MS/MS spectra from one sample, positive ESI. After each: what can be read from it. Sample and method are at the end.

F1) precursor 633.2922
601.266 42 C33H37N4O7+ loss of CH4O
510.223 15 C27H32N3O7+
480.213 10 C26H30N3O6+
478.197 46 C26H28N3O6+
460.187 59 C26H26N3O5+
371.160 36 C20H23N2O5+
369.145 10 C20H21N2O5+
339.134 64 C19H19N2O4+
338.126 19 C19H18N2O4+•
337.118 63 C19H17N2O4+
321.123 10 C19H17N2O3+
310.131 15 C18H18N2O3+•
309.123 32 C18H17N2O3+
297.123 57 C17H17N2O3+
279.113 100 C17H15N2O2+
265.133 23 C17H17N2O+
263.118 15 C17H15N2O+
251.118 11 C16H15N2O+
239.118 13 C15H15N2O+
238.110 13 C15H14N2O+•
176.071 15 C10H10NO2+
166.086 11 C9H12NO2+
164.071 14 C9H10NO2+
148.076 9 C9H10NO+
146.060 9 C9H8NO+
140.071 15 C7H10NO2+
136.076 14 C8H10NO+
122.060 12 C7H8NO+
Annotation: C34H41N4O8+; most likely C34H40N4O8 as [M+H]+. No structure assigned. Class: Tetrapyrroles and derivatives. CE 27.5.
Ranked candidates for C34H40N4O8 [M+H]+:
  C=CC1=C(C)C(Cc2[nH]c(C3c4[nH]c(CC5NC(=O)C(C)=C5CCO)c(C)c4C(=O)C3C(=O)OC)c(CCC(=O)O)c2C)NC1=O 45%
  COC(=O)C1C(=O)c2c([nH]c(Cc3[nH]c(C=O)c(C)c3CCO)c2C)C1c1[nH]c(CC2NC(=O)C(C)=C2C)c(C)c1CCC(=O)O (in silico) 3%
  other 52%

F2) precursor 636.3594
439.269 100 C24H39O7+
421.259 18
285.170 30 C15H25O5+
267.159 14 C15H23O4+
229.144 58 C12H21O4+
211.133 37 C12H19O3+
193.123 27 C12H17O2+
175.112 9 C12H15O+
173.117 17 C9H17O3+
157.101 9 C12H13+
147.117 11 C11H15+
119.086 14 C9H11+
111.081 9 C7H11O+
109.102 66 C8H13+
105.070 14 C8H9+
95.086 10 C7H11+
95.050 16 C6H7O+
93.071 13 C7H9+
91.055 22 C7H7+
85.029 19 C4H5O2+
83.086 18 C6H11+
83.050 11 C5H7O+
81.071 23 C6H9+
81.034 36 C5H5O+
79.055 15 C6H7+
67.055 71 C5H7+
57.034 13 C3H5O+
55.055 12 C4H7+
Annotation: C30H54NO13+; most likely C30H50O13 as [M+NH4]+. No structure assigned. CE 27.5.

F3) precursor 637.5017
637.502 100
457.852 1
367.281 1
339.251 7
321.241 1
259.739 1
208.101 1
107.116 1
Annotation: No annotation. CE 27.5.

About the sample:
Study organism: Rhynchosia volubilis
Mass spectrometer: Q Exactive
Dataset: Reference metabolome of Rhynchosia volubilis, several tissues, redundant spectra removed
